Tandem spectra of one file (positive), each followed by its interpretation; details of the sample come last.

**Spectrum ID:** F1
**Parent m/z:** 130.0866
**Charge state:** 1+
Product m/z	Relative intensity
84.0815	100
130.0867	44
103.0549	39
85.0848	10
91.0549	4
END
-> Ion C6H12NO2+, likely [M+H]+ of C6H11NO2; structure open. Eluted at 7.8 min.
Peaks: 84.0815: C5H10N+ (loss of CH2O2); 130.0867: C6H12NO2+ (precursor)

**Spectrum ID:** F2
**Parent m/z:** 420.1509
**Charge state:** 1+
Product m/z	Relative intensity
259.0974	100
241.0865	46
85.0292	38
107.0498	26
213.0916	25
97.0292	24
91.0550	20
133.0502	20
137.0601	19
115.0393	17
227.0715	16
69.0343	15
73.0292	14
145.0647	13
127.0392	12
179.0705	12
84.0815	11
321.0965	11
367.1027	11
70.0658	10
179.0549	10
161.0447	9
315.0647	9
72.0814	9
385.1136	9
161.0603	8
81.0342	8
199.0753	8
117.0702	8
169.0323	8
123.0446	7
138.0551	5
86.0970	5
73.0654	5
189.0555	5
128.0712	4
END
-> Tentative composition C17H26NO11+. Eluted at 7.8 min.
Peaks: 69.0343: C4H5O+; 73.0292: C3H5O2+; 73.0654: C4H9O+; 81.0342: C5H5O+; 85.0292: C4H5O2+; 91.0550: C7H7+; 97.0292: C5H5O2+; 107.0498: C7H7O+; 115.0393: C5H7O3+; 117.0702: C9H9+; 123.0446: C7H7O2+; 127.0392: C6H7O3+; 133.0502: C5H9O4+; 137.0601: C8H9O2+; 145.0647: C10H9O+; 161.0447: C6H9O5+; 161.0603: C10H9O2+; 179.0705: C10H11O3+; 189.0555: C11H9O3+; 213.0916: C14H13O2+; 227.0715: C14H11O3+; 241.0865: C15H13O3+; 259.0974: C15H15O4+

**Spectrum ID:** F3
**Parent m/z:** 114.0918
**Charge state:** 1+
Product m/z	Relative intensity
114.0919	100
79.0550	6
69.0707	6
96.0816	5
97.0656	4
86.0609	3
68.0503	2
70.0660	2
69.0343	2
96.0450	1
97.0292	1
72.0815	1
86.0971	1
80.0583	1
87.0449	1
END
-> Ion formula C6H12NO+; adduct and structure open. Eluted at 7.8 min.
Peaks: 68.0503: C4H6N+ (loss of C2H6O); 69.0343: C4H5O+ (loss of C2H7N); 69.0707: C5H9+ (loss of CH3NO); 70.0660: C4H8N+ (loss of C2H4O); 72.0815: C4H10N+ (loss of C2H2O); 79.0550: C6H7+ (loss of H2O + NH3); 86.0609: C4H8NO+ (loss of C2H4); 86.0971: C5H12N+ (loss of CO); 96.0816: C6H10N+ (loss of H2O); 97.0656: C6H9O+ (loss of NH3); 114.0919: C6H12NO+ (precursor)

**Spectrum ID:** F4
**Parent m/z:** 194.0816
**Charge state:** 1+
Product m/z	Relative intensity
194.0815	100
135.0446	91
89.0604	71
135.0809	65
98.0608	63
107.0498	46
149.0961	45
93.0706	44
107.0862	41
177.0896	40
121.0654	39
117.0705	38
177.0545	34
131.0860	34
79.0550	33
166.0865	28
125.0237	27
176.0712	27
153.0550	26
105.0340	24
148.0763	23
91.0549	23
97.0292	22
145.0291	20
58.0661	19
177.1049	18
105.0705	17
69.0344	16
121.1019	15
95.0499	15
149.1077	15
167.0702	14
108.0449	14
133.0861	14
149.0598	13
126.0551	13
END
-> Ion formula C10H12NO3+; adduct and structure open. Eluted at 8.0 min.
Peaks: 58.0661: C3H8N+; 69.0344: C4H5O+; 79.0550: C6H7+; 89.0604: C4H9O2+; 91.0549: C7H7+; 93.0706: C7H9+; 95.0499: C6H7O+ (loss of C4H5NO2); 97.0292: C5H5O2+ (loss of C5H7NO); 98.0608: C5H8NO+ (loss of C5H4O2); 105.0340: C7H5O+ (loss of C3H7NO2); 105.0705: C8H9+ (loss of C2H3NO3); 107.0498: C7H7O+ (loss of C3H5NO2); 107.0862: C8H11+ (loss of C2HNO3); 108.0449: C6H6NO+ (loss of C4H6O2); 117.0705: C9H9+ (loss of CH3NO3); 121.0654: C8H9O+ (loss of C2H3NO2); 125.0237: C6H5O3+ (loss of C4H7N); 126.0551: C6H8NO2+ (loss of C4H4O); 135.0446: C8H7O2+ (loss of C2H5NO); 135.0809: C9H11O+ (loss of CHNO2); 145.0291: C9H5O2+ (loss of CH7NO); 148.0763: C9H10NO+ (loss of CH2O2); 149.0598: C9H9O2+ (loss of CH3NO); 153.0550: C8H9O3+ (loss of C2H3N); 166.0865: C9H12NO2+ (loss of CO); 167.0702: C9H11O3+ (loss of HCN); 176.0712: C10H10NO2+ (loss of H2O); 194.0815: C10H12NO3+ (precursor)

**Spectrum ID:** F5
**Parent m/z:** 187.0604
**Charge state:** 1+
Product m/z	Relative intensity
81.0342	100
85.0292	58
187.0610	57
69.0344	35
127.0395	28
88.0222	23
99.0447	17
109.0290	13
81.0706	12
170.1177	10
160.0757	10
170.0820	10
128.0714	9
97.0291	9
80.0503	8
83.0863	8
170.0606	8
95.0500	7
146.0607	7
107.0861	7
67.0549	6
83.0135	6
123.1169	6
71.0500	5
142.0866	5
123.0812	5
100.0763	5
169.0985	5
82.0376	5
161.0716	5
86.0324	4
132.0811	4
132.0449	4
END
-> Ion formula C8H11O5+; adduct and structure open. Eluted at 8.2 min.
Peaks: 67.0549: C5H7+; 69.0344: C4H5O+; 71.0500: C4H7O+; 81.0342: C5H5O+; 81.0706: C6H9+; 83.0135: C4H3O2+; 85.0292: C4H5O2+; 95.0500: C6H7O+ (loss of C2H4O4); 97.0291: C5H5O2+ (loss of C3H6O3); 99.0447: C5H7O2+ (loss of C3H4O3); 109.0290: C6H5O2+ (loss of C2H6O3); 127.0395: C6H7O3+ (loss of C2H4O2); 187.0610: C8H11O5+ (precursor)
Structure candidates, most likely first: CC(=O)OC1C2OCC(O2)C(O)C1O as [M+H-H2O]+: 0.15; CC(=O)OC1C(O)C2COC(O2)C1O as [M+H-H2O]+: 0.12; CC(=O)OC1C2OCC(O2)C2OC21 as [M+H]+: 0.03; something else: 0.70

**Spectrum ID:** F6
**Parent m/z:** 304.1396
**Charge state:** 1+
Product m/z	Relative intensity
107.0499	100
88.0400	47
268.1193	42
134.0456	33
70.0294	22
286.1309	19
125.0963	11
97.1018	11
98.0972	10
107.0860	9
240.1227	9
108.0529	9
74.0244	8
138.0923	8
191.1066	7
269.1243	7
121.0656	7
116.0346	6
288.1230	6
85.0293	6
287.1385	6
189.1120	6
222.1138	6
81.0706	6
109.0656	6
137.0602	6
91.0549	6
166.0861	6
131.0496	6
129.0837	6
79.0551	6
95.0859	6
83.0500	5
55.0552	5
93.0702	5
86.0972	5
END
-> Ion formula C13H22NO7+; adduct and structure open. Likely class: Carboxylic acids and derivatives. Eluted at 8.4 min.
Peaks: 55.0552: C4H7+; 70.0294: C3H4NO+; 74.0244: C2H4NO2+; 79.0551: C6H7+; 81.0706: C6H9+; 83.0500: C5H7O+; 85.0293: C4H5O2+; 86.0972: C5H12N+; 88.0400: C3H6NO2+; 91.0549: C7H7+; 93.0702: C7H9+; 95.0859: C7H11+; 97.1018: C7H13+; 98.0972: C6H12N+; 107.0499: C7H7O+; 107.0860: C8H11+; 109.0656: C7H9O+; 116.0346: C4H6NO3+; 121.0656: C8H9O+; 125.0963: C8H13O+; 131.0496: C9H7O+; 134.0456: C4H8NO4+; 137.0602: C8H9O2+; 138.0923: C8H12NO+; 222.1138: C12H16NO3+ (loss of CH6O4); 268.1193: C13H18NO5+ (loss of 2 H2O); 286.1309: C13H20NO6+ (loss of H2O)

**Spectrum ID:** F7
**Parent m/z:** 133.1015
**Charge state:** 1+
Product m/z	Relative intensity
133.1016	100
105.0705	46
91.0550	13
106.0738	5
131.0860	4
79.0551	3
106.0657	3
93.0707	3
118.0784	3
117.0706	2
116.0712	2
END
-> Ion formula C10H13+; adduct and structure open. Eluted at 8.1 min.
Peaks: 79.0551: C6H7+ (loss of C4H6); 91.0550: C7H7+ (loss of C3H6); 93.0707: C7H9+ (loss of C3H4); 105.0705: C8H9+ (loss of C2H4); 117.0706: C9H9+ (loss of CH4); 133.1016: C10H13+ (precursor)

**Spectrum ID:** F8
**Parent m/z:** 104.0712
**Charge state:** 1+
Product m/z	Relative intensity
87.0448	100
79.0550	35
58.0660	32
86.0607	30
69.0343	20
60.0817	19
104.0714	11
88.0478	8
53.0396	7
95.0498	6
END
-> Ion C4H10NO2+, likely [M+H]+ of C4H9NO2; structure open. Eluted at 8.0 min.
Peaks: 58.0660: C3H8N+ (loss of CH2O2); 60.0817: C3H10N+ (loss of CO2); 69.0343: C4H5O+ (loss of H2O + NH3); 86.0607: C4H8NO+ (loss of H2O); 87.0448: C4H7O2+ (loss of NH3); 104.0714: C4H10NO2+ (precursor)
Structure candidates for C4H9NO2 [M+H]+, most likely first: gamma-Aminobutyric acid, NCCCC(=O)O: 0.13; something else: 0.87

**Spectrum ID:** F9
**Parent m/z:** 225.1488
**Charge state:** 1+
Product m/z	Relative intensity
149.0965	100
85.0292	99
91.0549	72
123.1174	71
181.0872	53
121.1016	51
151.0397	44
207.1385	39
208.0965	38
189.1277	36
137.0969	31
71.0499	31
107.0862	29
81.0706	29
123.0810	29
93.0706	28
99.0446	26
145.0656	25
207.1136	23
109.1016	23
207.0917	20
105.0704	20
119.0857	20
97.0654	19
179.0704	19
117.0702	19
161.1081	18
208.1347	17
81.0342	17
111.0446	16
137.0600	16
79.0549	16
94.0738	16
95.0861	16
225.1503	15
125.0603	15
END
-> Ion formula C13H21O3+; adduct and structure open. Eluted at 8.4 min.
Peaks: 71.0499: C4H7O+; 79.0549: C6H7+; 81.0342: C5H5O+; 81.0706: C6H9+; 85.0292: C4H5O2+; 91.0549: C7H7+; 93.0706: C7H9+; 95.0861: C7H11+; 97.0654: C6H9O+; 99.0446: C5H7O2+; 105.0704: C8H9+; 107.0862: C8H11+; 109.1016: C8H13+; 111.0446: C6H7O2+; 117.0702: C9H9+; 119.0857: C9H11+; 121.1016: C9H13+; 123.0810: C8H11O+; 123.1174: C9H15+; 125.0603: C7H9O2+; 137.0600: C8H9O2+ (loss of C5H12O); 137.0969: C9H13O+ (loss of C4H8O2); 145.0656: C10H9O+ (loss of C3H12O2); 149.0965: C10H13O+ (loss of C3H8O2); 181.0872: C10H13O3+ (loss of C3H8); 189.1277: C13H17O+ (loss of 2 H2O); 207.1385: C13H19O2+ (loss of H2O); 225.1503: C13H21O3+ (precursor)

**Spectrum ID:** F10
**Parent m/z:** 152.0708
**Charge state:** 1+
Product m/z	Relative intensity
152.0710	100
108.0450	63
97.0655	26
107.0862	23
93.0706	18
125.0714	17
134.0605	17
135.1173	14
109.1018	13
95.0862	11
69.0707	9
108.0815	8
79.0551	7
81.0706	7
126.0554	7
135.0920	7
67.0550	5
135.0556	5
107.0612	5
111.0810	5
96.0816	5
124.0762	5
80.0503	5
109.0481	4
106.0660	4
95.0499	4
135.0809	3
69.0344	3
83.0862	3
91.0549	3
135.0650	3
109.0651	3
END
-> Ion formula C8H10NO2+; adduct and structure open. Eluted at 7.8 min.
Peaks: 67.0550: C5H7+ (loss of C3H3NO2); 69.0344: C4H5O+ (loss of C4H5NO); 69.0707: C5H9+ (loss of C3HNO2); 79.0551: C6H7+ (loss of C2H3NO2); 80.0503: C5H6N+ (loss of C3H4O2); 81.0706: C6H9+ (loss of C2HNO2); 91.0549: C7H7+ (loss of CH3NO2); 93.0706: C7H9+ (loss of CHNO2); 95.0499: C6H7O+ (loss of C2H3NO); 96.0816: C6H10N+ (loss of C2O2); 97.0655: C6H9O+ (loss of C2HNO); 106.0660: C7H8N+ (loss of CH2O2); 108.0450: C6H6NO+ (loss of C2H4O); 108.0815: C7H10N+ (loss of CO2); 109.0651: C7H9O+ (loss of HNCO); 124.0762: C7H10NO+ (loss of CO); 126.0554: C6H8NO2+ (loss of C2H2); 134.0605: C8H8NO+ (loss of H2O); 152.0710: C8H10NO2+ (precursor)

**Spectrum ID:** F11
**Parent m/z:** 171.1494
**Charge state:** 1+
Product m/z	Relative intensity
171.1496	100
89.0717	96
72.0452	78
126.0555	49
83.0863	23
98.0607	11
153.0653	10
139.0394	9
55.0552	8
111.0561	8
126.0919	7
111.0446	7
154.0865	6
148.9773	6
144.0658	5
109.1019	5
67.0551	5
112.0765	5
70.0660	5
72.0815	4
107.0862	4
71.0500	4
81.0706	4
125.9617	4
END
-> Ion C9H19N2O+, likely [M+H]+ of C9H18N2O; structure open. Eluted at 8.0 min.
Peaks: 55.0552: C4H7+; 67.0551: C5H7+; 70.0660: C4H8N+; 71.0500: C4H7O+; 72.0452: C3H6NO+ (loss of C6H13N); 72.0815: C4H10N+ (loss of C5H9NO); 81.0706: C6H9+ (loss of C3H10N2O); 83.0863: C6H11+ (loss of C3H8N2O); 89.0717: C3H9N2O+ (loss of C6H10); 98.0607: C5H8NO+ (loss of C4H11N); 107.0862: C8H11+ (loss of CH8N2O); 109.1019: C8H13+ (loss of CH6N2O); 112.0765: C6H10NO+ (loss of C3H9N); 126.0919: C7H12NO+ (loss of C2H7N); 171.1496: C9H19N2O+ (precursor)
Structure candidates for C9H18N2O [M+H]+, most likely first: 3-Cyclohexyl-1,1-dimethylurea, CN(C)C(=O)NC1CCCCC1: 0.20; something else: 0.80

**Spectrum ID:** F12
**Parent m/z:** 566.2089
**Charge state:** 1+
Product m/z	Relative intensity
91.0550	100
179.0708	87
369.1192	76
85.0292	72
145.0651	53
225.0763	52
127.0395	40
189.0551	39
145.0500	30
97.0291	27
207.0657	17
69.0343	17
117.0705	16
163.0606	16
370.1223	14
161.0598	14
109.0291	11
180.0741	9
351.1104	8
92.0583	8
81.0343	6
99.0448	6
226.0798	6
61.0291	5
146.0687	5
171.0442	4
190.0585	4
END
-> Ion C23H36NO15+, likely [M+NH4]+ of C23H32O15; structure open. Eluted at 7.7 min.
Peaks: 61.0291: C2H5O2+; 69.0343: C4H5O+; 81.0343: C5H5O+; 85.0292: C4H5O2+; 91.0550: C7H7+; 97.0291: C5H5O2+; 99.0448: C5H7O2+; 109.0291: C6H5O2+; 117.0705: C9H9+; 127.0395: C6H7O3+; 145.0500: C6H9O4+; 145.0651: C10H9O+; 161.0598: C10H9O2+; 163.0606: C6H11O5+; 171.0442: C11H7O2+; 179.0708: C10H11O3+; 189.0551: C11H9O3+; 207.0657: C11H11O4+; 225.0763: C11H13O5+; 369.1192: C17H21O9+

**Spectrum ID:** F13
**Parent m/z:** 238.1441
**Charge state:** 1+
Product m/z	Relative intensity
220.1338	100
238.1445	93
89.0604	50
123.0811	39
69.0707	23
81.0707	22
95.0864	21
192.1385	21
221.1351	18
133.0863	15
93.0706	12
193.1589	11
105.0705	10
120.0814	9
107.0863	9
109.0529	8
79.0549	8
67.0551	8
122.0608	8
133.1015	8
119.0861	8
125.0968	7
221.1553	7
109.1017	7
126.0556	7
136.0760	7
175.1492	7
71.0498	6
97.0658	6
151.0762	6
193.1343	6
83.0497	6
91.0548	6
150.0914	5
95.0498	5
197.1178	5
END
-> Ion C13H20NO3+, likely [M+H]+ of C13H19NO3; structure open. Eluted at 8.4 min.
Peaks: 67.0551: C5H7+; 69.0707: C5H9+; 71.0498: C4H7O+; 79.0549: C6H7+; 81.0707: C6H9+; 83.0497: C5H7O+; 91.0548: C7H7+; 93.0706: C7H9+; 95.0498: C6H7O+; 95.0864: C7H11+; 97.0658: C6H9O+; 105.0705: C8H9+; 107.0863: C8H11+; 109.1017: C8H13+; 119.0861: C9H11+; 120.0814: C8H10N+; 122.0608: C7H8NO+; 123.0811: C8H11O+; 125.0968: C8H13O+; 126.0556: C6H8NO2+; 133.1015: C10H13+; 136.0760: C8H10NO+; 150.0914: C9H12NO+ (loss of C4H8O2); 151.0762: C9H11O2+ (loss of C4H9NO); 192.1385: C12H18NO+ (loss of CH2O2); 197.1178: C11H17O3+ (loss of C2H3N); 220.1338: C13H18NO2+ (loss of H2O); 238.1445: C13H20NO3+ (precursor)

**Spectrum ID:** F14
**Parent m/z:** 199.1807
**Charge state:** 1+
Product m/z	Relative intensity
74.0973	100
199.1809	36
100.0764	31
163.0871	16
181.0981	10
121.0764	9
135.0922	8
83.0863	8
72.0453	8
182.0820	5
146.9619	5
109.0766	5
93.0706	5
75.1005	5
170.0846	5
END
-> Ion C11H23N2O+, likely [M+H]+ of C11H22N2O; structure open. Likely class: Organic carbonic acids and derivatives. Eluted at 7.9 min.
Peaks: 72.0453: C3H6NO+; 74.0973: C4H12N+; 83.0863: C6H11+; 93.0706: C7H9+; 100.0764: C5H10NO+ (loss of C6H13N); 109.0766: C6H9N2+ (loss of C5H14O); 199.1809: C11H23N2O+ (precursor)
Structure candidates for C11H22N2O [M+H]+, most likely first: 3-cyclohexyl-1,1-diethylurea, CCN(CC)C(=O)NC1CCCCC1: 0.16; 3-(cyclopentylmethyl)-1,1-diethylurea, CCN(CC)C(=O)NCC1CCCC1: 0.05; something else: 0.79

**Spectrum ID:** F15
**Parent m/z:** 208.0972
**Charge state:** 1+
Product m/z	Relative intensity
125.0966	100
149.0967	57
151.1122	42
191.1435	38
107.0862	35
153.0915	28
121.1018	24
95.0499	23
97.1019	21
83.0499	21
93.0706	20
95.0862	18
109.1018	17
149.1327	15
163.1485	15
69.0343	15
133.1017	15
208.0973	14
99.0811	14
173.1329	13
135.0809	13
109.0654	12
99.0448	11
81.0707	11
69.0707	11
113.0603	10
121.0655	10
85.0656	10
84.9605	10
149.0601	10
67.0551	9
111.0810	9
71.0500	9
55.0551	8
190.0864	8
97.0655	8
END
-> Ion formula C11H14NO3+; adduct and structure open. Eluted at 8.2 min.
Peaks: 55.0551: C4H7+; 67.0551: C5H7+; 69.0343: C4H5O+; 69.0707: C5H9+; 71.0500: C4H7O+; 81.0707: C6H9+; 83.0499: C5H7O+; 85.0656: C5H9O+; 93.0706: C7H9+; 95.0499: C6H7O+; 95.0862: C7H11+; 97.0655: C6H9O+; 99.0448: C5H7O2+; 99.0811: C6H11O+; 107.0862: C8H11+; 109.0654: C7H9O+ (loss of C4H5NO2); 109.1018: C8H13+ (loss of C3HNO3); 111.0810: C7H11O+ (loss of C4H3NO2); 113.0603: C6H9O2+ (loss of C5H5NO); 121.0655: C8H9O+ (loss of C3H5NO2); 121.1018: C9H13+ (loss of C2HNO3); 125.0966: C8H13O+ (loss of C3HNO2); 133.1017: C10H13+ (loss of CHNO3); 135.0809: C9H11O+ (loss of C2H3NO2); 149.0601: C9H9O2+ (loss of C2H5NO); 149.0967: C10H13O+ (loss of CHNO2); 153.0915: C9H13O2+ (loss of C2HNO); 190.0864: C11H12NO2+ (loss of H2O); 208.0973: C11H14NO3+ (precursor)

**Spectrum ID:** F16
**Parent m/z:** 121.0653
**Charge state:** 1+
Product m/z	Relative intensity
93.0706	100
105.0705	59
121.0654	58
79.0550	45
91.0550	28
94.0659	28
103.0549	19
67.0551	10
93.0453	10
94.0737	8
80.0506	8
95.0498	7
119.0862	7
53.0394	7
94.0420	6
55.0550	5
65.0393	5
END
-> Ion formula C8H9O+; adduct and structure open. Eluted at 8.1 min.
Peaks: 53.0394: C4H5+ (loss of C4H4O); 55.0550: C4H7+ (loss of C4H2O); 65.0393: C5H5+ (loss of C3H4O); 67.0551: C5H7+ (loss of C3H2O); 79.0550: C6H7+ (loss of C2H2O); 91.0550: C7H7+ (loss of CH2O); 93.0706: C7H9+ (loss of CO); 95.0498: C6H7O+ (loss of C2H2); 103.0549: C8H7+ (loss of H2O); 121.0654: C8H9O+ (precursor)

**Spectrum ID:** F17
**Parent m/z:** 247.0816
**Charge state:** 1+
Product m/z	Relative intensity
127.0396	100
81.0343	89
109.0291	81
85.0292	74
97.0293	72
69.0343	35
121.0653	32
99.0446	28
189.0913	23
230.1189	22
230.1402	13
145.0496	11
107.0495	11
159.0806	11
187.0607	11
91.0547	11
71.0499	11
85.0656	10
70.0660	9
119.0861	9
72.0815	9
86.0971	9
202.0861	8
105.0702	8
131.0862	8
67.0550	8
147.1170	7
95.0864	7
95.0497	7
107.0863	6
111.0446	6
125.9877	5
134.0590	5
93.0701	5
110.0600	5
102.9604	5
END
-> Ion formula C10H15O7+; adduct and structure open. Eluted at 8.5 min.
Peaks: 67.0550: C5H7+; 69.0343: C4H5O+; 71.0499: C4H7O+; 81.0343: C5H5O+; 85.0292: C4H5O2+; 85.0656: C5H9O+; 91.0547: C7H7+; 93.0701: C7H9+; 95.0497: C6H7O+; 95.0864: C7H11+; 97.0293: C5H5O2+; 99.0446: C5H7O2+; 105.0702: C8H9+; 107.0495: C7H7O+; 107.0863: C8H11+; 109.0291: C6H5O2+; 111.0446: C6H7O2+; 121.0653: C8H9O+; 127.0396: C6H7O3+; 145.0496: C6H9O4+; 187.0607: C8H11O5+ (loss of C2H4O2)

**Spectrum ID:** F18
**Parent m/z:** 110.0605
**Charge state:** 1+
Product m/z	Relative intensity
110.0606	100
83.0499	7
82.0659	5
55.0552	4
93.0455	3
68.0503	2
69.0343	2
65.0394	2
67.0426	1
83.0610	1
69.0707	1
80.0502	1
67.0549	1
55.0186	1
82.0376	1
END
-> Ion formula C6H8NO+; adduct and structure open. Eluted at 7.8 min.
Peaks: 55.0186: C3H3O+ (loss of C3H5N); 55.0552: C4H7+ (loss of C2HNO); 65.0394: C5H5+ (loss of CH3NO); 67.0549: C5H7+ (loss of HNCO); 68.0503: C4H6N+ (loss of C2H2O); 69.0343: C4H5O+ (loss of C2H3N); 80.0502: C5H6N+ (loss of CH2O); 82.0659: C5H8N+ (loss of CO); 83.0499: C5H7O+ (loss of HCN); 110.0606: C6H8NO+ (precursor)

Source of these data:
Species: Cyrtopodium glutiniferum
Acquired on: Q Exactive Plus
Study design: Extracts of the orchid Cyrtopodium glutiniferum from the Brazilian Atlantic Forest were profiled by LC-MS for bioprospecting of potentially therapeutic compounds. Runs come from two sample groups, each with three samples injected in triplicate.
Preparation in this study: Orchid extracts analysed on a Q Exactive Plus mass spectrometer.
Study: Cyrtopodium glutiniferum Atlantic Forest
